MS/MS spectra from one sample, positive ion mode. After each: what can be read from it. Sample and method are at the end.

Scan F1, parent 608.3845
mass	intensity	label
89.0598	100	C4H9O2+
133.0860	54	C6H13O3+
103.0390	44	C4H7O3+
115.0754	29	C6H11O2+
213.1239	23
87.0442	19	C4H7O2+
177.1125	15	C8H17O4+
70.0655	14
86.0965	10
134.0893	9
73.0288	8	C3H5O2+
104.0425	8
84.0808	7
116.0705	7
180.1020	6	C10H14NO2+
447.3458	6
240.1339	6
223.1080	5
131.0702	5	C6H11O3+
90.0630	5
72.0811	5
71.0497	4	C4H7O+
Identity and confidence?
[M+NH4]+ of C26H54O14: HO-PEG13-OH, OCCOCCOCCOCCOCCOCCOCCOCCOCCOCCOCCOCCOCCO. Class: Organooxygen compounds. tR 3.0 min.
Candidates for C26H54O14 [M+NH4]+, with the chance of each: HO-PEG13-OH, OCCOCCOCCOCCOCCOCCOCCOCCOCCOCCOCCOCCOCCO 1.00 | other 0.00

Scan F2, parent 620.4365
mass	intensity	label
89.0597	100	C4H9O2+
133.0858	68	C6H13O3+
57.0703	50	C4H9+
277.2151	34	C18H29O2+
121.0648	28	C8H9O+
233.1899	25	C16H25O+
177.1118	22	C8H17O4+
87.0441	14	C4H7O2+
165.0905	14	C10H13O2+
147.0803	13	C10H11O+
447.3482	5
603.4041	5
221.1382	3	C10H21O5+
256.8055	3
593.0496	3
301.1537	3
321.2428	3	C20H33O3+
93.0702	3	C7H9+
359.8576	3
278.2197	3
193.8772	2
259.2020	2
What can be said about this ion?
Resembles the [M+NH4]+ spectrum of Nonoxynol-9 (CCCCCCCCCc1ccc(OCCOCCOCCOCCOCCOCCOCCOCCOCCO)cc1, m/z 634.4525); the precursor differs by -CH2. Likely C32H58O10, observed as [M+NH4]+. Most simply one CH2 fewer (demethylated form or lower homolog), position undetermined. The link is tentative. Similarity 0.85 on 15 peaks. tR 6.4 min.

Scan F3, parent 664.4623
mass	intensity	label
89.0597	100	C4H9O2+
133.0859	68	C6H13O3+
57.0703	46	C4H9+
277.2156	31	C18H29O2+
87.0442	22	C4H7O2+
233.1902	22
121.0647	20	C8H9O+
177.1123	19	C8H17O4+
165.0908	18	C10H13O2+
147.0807	15	C10H11O+
321.2428	7	C20H33O3+
131.0700	4	C6H11O3+
175.0961	4	C8H15O4+
259.2044	4
647.4341	3	C34H63O11+ (loss of NH3)
221.1392	3	C10H21O5+
278.2178	3
163.1117	2	C11H15O+
209.1174	2	C12H17O3+
447.3429	2
238.9186	2
What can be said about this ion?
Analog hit: Nonoxynol-9 | CCCCCCCCCc1ccc(OCCOCCOCCOCCOCCOCCOCCOCCOCCO)cc1 | [M+NH4]+ | delta +30.0106 | +CH2O. Ion C34H66NO11+, neutral C34H62O11. Treat the relationship as a lead only. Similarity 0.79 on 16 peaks. tR 6.4 min.

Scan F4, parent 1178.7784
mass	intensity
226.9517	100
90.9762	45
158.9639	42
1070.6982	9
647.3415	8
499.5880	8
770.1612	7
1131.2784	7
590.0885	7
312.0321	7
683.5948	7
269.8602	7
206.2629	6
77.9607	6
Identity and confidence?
No confident match or formula. tR 9.3 min.

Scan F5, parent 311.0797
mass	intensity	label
311.0801	100	precursor
156.0768	69	C6H10N3O2+ (loss of C6H5NO2S)
156.0113	61	C6H6NO2S+ (loss of C6H9N3O2)
108.0443	32	C6H6NO+
92.0494	20	C6H6N+
245.1030	19	C12H13N4O2+ (loss of H2O2S)
218.0231	11	C6H8N3O4S+ (loss of C6H7N)
155.0689	4
230.0796	3
154.0610	3	C6H8N3O2+ (loss of C6H7NO2S)
173.0583	3
127.0500	2	C5H7N2O2+ (loss of C7H8N2O2S)
110.0600	2	C6H8NO+
157.0804	2
157.0147	1
Annotation?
Putatively Sulfadimethoxine (C12H14N4O4S, [M+H]+): COc1cc(NS(=O)(=O)c2ccc(N)cc2)nc(OC)n1 Ambiguous: Sulfadoxine (COc1ncnc(NS(=O)(=O)c2ccc(N)cc2)c1OC) fits too. Class: Benzenoids / Benzene and substituted derivatives. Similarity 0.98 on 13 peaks. tR 3.6 min.

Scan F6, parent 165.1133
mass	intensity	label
148.0869	100	C8H10N3+ (loss of NH3)
107.0603	76	C6H7N2+ (loss of C2H6N2)
165.1136	74	precursor
124.0869	69	C6H10N3+ (loss of C2H3N)
83.0605	29	C4H7N2+ (loss of C4H6N2)
120.0808	7
59.0608	7	C2H7N2+ (loss of C6H6N2)
125.0710	6
149.0905	5
66.0341	4
125.0822	3
What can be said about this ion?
Ion formula C8H13N4+; adduct and structure open. tR 8.8 min.

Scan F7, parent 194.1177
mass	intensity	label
194.1175	100	precursor
135.0441	49	C8H7O2+ (loss of C3H9N)
133.1012	40	C10H13+ (loss of CH3NO2)
58.0656	16	C3H8N+ (loss of C8H8O2)
59.0495	9	C3H7O+ (loss of C8H9NO)
134.1045	8
89.0597	8
91.0544	5	C7H7+ (loss of C4H9NO2)
153.0549	5
170.9733	4
105.0698	4	C8H9+ (loss of C3H7NO2)
149.0597	3	C9H9O2+ (loss of C2H7N)
131.0855	3	C10H11+ (loss of CH5NO2)
175.1113	3
121.0647	3	C8H9O+ (loss of C3H7NO)
177.0548	3
147.1171	2
107.0489	2	C7H7O+ (loss of C4H9NO)
136.0757	2	C8H10NO+ (loss of C3H6O)
142.9783	2
138.0664	2
87.0441	1
What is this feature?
Ion formula C11H16NO2+; adduct and structure open. tR 2.4 min.

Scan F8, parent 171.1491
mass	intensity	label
171.1492	100	precursor
89.0710	73	C3H9N2O+ (loss of C6H10)
62.9821	49
72.0447	46	C3H6NO+ (loss of C6H13N)
129.9876	12
83.0855	11	C6H11+ (loss of C3H8N2O)
140.0527	7
55.0548	3	C4H7+ (loss of C5H12N2O)
130.0611	3
112.1125	2
130.1585	2
Best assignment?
C9H19N2O+; most likely C9H18N2O as [M+H]+. No structure assigned. tR 9.3 min.
Candidates for C9H18N2O [M+H]+, with the chance of each: 3-Cyclohexyl-1,1-dimethylurea, CN(C)C(=O)NC1CCCCC1 0.24 | other 0.76

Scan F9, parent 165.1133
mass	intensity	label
148.0869	100	C8H10N3+ (loss of NH3)
107.0603	80	C6H7N2+ (loss of C2H6N2)
165.1134	67	precursor
124.0869	58	C6H10N3+ (loss of C2H3N)
83.0604	28	C4H7N2+ (loss of C4H6N2)
120.0808	10
125.0708	6
59.0608	3
66.0341	2
What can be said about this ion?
Ion formula C8H13N4+; adduct and structure open. tR 8.0 min.

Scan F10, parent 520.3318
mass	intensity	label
89.0597	100	C4H9O2+
133.0859	58	C6H13O3+
177.1121	15	C8H17O4+
87.0441	8	C4H7O2+
503.3057	4	C22H47O12+ (loss of NH3)
131.0703	3	C6H11O3+
221.1384	2	C10H21O5+
Which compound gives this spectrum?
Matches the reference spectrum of undecaethylene glycol. Formula C22H46O12, ion [M+NH4]+, structure OCCOCCOCCOCCOCCOCCOCCOCCOCCOCCOCCO. Belongs to Organooxygen compounds. tR 2.9 min.

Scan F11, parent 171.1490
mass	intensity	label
171.1492	100	precursor
89.0709	85	C3H9N2O+ (loss of C6H10)
72.0446	47	C3H6NO+ (loss of C6H13N)
88.9526	25
148.9771	15
83.0856	14	C6H11+ (loss of C3H8N2O)
130.9664	7
140.0526	6
106.9633	5
55.0547	5	C4H7+ (loss of C5H12N2O)
125.9608	2
69.0702	2
Best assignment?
Ion formula C9H19N2O+; adduct and structure open. tR 6.1 min.
Candidates for C9H18N2O [M+H]+, with the chance of each: 3-Cyclohexyl-1,1-dimethylurea, CN(C)C(=O)NC1CCCCC1 0.37 | other 0.63

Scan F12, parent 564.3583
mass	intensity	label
89.0597	100	C4H9O2+
133.0859	58	C6H13O3+
177.1121	16	C8H17O4+
87.0441	10	C4H7O2+
131.0703	4	C6H11O3+
547.3312	2	C24H51O13+ (loss of NH3)
221.1387	2	C10H21O5+
Annotation?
dodecaethylene glycol, C24H50O13, [M+NH4]+, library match (level 2). SMILES OCCOCCOCCOCCOCCOCCOCCOCCOCCOCCOCCOCCO. Compound class: Organic oxygen compounds / Organooxygen compounds. tR 3.0 min.

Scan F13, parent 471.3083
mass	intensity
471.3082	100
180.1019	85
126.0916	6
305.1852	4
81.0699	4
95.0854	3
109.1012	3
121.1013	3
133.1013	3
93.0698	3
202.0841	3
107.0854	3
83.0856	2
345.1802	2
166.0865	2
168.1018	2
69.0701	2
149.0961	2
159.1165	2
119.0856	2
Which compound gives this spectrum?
Unknown. tR 4.5 min.

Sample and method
Organism: Homo sapiens
Instrument: Q Exactive
Material: stool
Method: C18 RP UHPLC positive, Q Exactive
Treatment: stored dry (no buffer)
Title: Neurogerm Core buffer-stored samples.
Keywords: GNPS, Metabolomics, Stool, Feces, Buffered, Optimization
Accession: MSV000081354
